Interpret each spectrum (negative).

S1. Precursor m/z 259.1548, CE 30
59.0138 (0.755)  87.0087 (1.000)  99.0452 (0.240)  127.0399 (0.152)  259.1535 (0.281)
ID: The ion is C13H23O5-. Retention time: 585 s.
Assigned peaks: 59.0138: C2H3O2-; 87.0087: C3H3O3-; 99.0452: C5H7O2-; 127.0399: C6H7O3-; 259.1535: C13H23O5- precursor

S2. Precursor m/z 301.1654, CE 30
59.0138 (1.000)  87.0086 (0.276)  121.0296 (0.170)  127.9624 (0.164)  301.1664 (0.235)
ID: The ion is C15H25O6-. Retention time: 585 s.
Assigned peaks: 59.0138: C2H3O2-; 87.0086: C3H3O3-; 121.0296: C7H5O2-; 301.1664: C15H25O6- precursor

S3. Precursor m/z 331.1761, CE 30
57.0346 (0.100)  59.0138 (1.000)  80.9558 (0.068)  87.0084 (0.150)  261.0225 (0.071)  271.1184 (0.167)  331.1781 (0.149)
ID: The ion is C16H27O7-. Retention time: 585 s.
Assigned peaks: 57.0346: C3H5O-; 59.0138: C2H3O2-; 87.0084: C3H3O3-; 271.1184: C13H19O6-; 331.1781: C16H27O7- precursor

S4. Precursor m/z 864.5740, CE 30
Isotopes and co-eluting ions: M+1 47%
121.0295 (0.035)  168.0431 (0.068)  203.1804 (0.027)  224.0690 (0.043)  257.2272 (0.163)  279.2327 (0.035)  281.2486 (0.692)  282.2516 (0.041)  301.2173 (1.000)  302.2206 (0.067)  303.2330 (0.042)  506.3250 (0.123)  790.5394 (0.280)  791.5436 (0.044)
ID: Fragments are those of a phosphatidylcholine. Mass fits PC 18:1_20:5, C46H80NO8P, as [M+CH3COO]-. Chain lengths come from the fragments; sn-positions and double-bond positions are open. Retention time: 586 s.
Assigned peaks: 168.0431: C4H11NO4P-; 224.0690: C7H15NO5P-; 257.2272: C19H29-; 281.2486: C18H33O2-; 301.2173: C20H29O2-; 303.2330: C20H31O2-; 506.3250: C25H49NO7P-; 790.5394: C45H77NO8P-

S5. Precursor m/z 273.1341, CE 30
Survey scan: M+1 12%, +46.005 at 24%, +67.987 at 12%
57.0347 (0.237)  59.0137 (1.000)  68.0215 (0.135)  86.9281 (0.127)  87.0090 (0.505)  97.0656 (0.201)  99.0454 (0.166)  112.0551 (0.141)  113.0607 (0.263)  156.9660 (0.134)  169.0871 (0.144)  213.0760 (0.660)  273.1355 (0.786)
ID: The ion is C13H21O6-. Retention time: 586 s.
Assigned peaks: 57.0347: C3H5O-; 59.0137: C2H3O2-; 87.0090: C3H3O3-; 97.0656: C6H9O-; 99.0454: C5H7O2-; 113.0607: C6H9O2-; 169.0871: C9H13O3-; 213.0760: C10H13O5-; 273.1355: C13H21O6- precursor

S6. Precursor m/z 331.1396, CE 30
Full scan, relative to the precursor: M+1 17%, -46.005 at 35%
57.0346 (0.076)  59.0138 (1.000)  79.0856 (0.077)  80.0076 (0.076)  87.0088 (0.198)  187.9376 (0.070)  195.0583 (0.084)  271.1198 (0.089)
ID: The ion is C15H23O8-. Retention time: 586 s.
Assigned peaks: 57.0346: C3H5O-; 59.0138: C2H3O2-; 87.0088: C3H3O3-

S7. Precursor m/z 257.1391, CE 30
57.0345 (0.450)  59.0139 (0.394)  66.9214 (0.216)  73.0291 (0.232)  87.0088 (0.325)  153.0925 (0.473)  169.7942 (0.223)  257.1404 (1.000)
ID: The ion is C13H21O5-. Retention time: 586 s.
Assigned peaks: 57.0345: C3H5O-; 59.0139: C2H3O2-; 73.0291: C3H5O2-; 87.0088: C3H3O3-; 153.0925: C9H13O2-; 257.1404: C13H21O5- precursor

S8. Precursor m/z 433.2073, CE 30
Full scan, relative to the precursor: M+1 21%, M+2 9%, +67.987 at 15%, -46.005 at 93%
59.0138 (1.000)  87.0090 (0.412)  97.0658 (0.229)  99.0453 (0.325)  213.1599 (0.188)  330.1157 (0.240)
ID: The ion is C20H33O10-. Retention time: 586 s.
Assigned peaks: 59.0138: C2H3O2-; 87.0090: C3H3O3-; 97.0658: C6H9O-; 99.0453: C5H7O2-

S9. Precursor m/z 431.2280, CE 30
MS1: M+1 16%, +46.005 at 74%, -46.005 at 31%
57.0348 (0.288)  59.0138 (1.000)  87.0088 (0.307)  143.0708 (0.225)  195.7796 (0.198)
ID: The ion is C21H35O9-. Retention time: 587 s.
Assigned peaks: 57.0348: C3H5O-; 59.0138: C2H3O2-; 87.0088: C3H3O3-; 143.0708: C7H11O3-

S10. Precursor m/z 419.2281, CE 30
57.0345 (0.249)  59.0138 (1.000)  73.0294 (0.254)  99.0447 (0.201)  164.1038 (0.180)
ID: The ion is C20H35O9-. Retention time: 587 s.
Assigned peaks: 57.0345: C3H5O-; 59.0138: C2H3O2-; 73.0294: C3H5O2-; 99.0447: C5H7O2-

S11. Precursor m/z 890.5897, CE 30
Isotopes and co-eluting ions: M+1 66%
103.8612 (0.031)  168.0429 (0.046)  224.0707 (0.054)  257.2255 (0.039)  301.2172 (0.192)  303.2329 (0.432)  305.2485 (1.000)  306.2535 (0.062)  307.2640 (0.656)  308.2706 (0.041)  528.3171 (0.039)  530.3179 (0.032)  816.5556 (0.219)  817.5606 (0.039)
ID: [M+CH3COO]- of PC 40:7, C48H82NO8P (rule-based lipid annotation). Retention time: 587 s.
Assigned peaks: 168.0429: C4H11NO4P-; 224.0707: C14H10NO2-; 301.2172: C20H29O2-; 303.2329: C20H31O2-; 305.2485: C20H33O2-; 307.2640: C20H35O2-; 816.5556: C47H79NO8P-

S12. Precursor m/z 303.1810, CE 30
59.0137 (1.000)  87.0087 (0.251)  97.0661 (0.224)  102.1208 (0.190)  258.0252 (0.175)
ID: The ion is C15H27O6-. Retention time: 587 s.
Assigned peaks: 59.0137: C2H3O2-; 87.0087: C3H3O3-; 97.0661: C6H9O-

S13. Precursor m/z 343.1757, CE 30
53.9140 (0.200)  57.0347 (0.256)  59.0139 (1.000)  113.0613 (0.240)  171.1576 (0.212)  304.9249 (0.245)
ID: The ion is C17H27O7-. Retention time: 587 s.
Assigned peaks: 57.0347: C3H5O-; 59.0139: C2H3O2-; 113.0613: C6H9O2-

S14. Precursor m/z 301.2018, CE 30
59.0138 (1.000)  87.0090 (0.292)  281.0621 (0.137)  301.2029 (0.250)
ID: The ion is C16H29O5-. Retention time: 587 s.
Assigned peaks: 59.0138: C2H3O2-; 87.0090: C3H3O3-; 301.2029: C16H29O5- precursor

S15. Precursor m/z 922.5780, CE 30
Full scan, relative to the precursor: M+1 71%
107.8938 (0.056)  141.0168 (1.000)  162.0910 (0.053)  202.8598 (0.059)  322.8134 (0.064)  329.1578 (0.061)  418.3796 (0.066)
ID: No confident match or formula. Retention time: 587 s.

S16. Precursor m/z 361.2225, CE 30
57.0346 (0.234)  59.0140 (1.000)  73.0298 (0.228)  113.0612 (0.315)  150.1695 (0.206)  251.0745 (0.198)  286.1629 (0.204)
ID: The ion is C18H33O7-. Retention time: 587 s.
Assigned peaks: 57.0346: C3H5O-; 59.0140: C2H3O2-; 73.0298: C3H5O2-; 113.0612: C6H9O2-

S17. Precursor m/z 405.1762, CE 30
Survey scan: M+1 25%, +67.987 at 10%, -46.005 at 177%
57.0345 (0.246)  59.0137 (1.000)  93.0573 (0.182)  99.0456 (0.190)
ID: The ion is C18H29O10-. Retention time: 588 s.
Assigned peaks: 57.0345: C3H5O-; 59.0137: C2H3O2-; 99.0456: C5H7O2-

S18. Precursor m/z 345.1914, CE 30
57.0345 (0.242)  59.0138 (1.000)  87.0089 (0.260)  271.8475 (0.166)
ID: The ion is C17H29O7-. Retention time: 588 s.
Assigned peaks: 57.0345: C3H5O-; 59.0138: C2H3O2-; 87.0089: C3H3O3-

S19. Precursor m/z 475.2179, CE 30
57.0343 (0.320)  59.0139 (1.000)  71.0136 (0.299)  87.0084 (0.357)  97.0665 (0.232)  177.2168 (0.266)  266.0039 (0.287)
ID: The ion is C22H35O11-. Retention time: 589 s.
Assigned peaks: 57.0343: C3H5O-; 59.0139: C2H3O2-; 71.0136: C3H3O2-; 87.0084: C3H3O3-; 97.0665: C6H9O-

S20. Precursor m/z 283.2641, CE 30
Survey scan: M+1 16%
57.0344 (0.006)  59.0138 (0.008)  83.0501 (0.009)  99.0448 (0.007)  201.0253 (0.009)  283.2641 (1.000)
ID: The ion is C18H35O2-. Possibly formed in the source. Retention time: 589 s.
Assigned peaks: 57.0344: C3H5O-; 59.0138: C2H3O2-; 83.0501: C5H7O-; 99.0448: C5H7O2-; 283.2641: C18H35O2- precursor

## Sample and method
Sample origin: Caenorhabditis elegans
Instrument: Thermo Orbitrap ID-X Tribrid
This injection: material: whole worms (day 1 adults); genotype: osm-8(dr170) mutant; time: day 1 adult; method: negative mode lipidomics, C18; medium: NGM plates with OP50, 51 mM NaCl; chromatography: Reversed phase; Thermo Accucore Vanquish C18+ UHPLC (100 x 2.1mm, 1.5um)
Study: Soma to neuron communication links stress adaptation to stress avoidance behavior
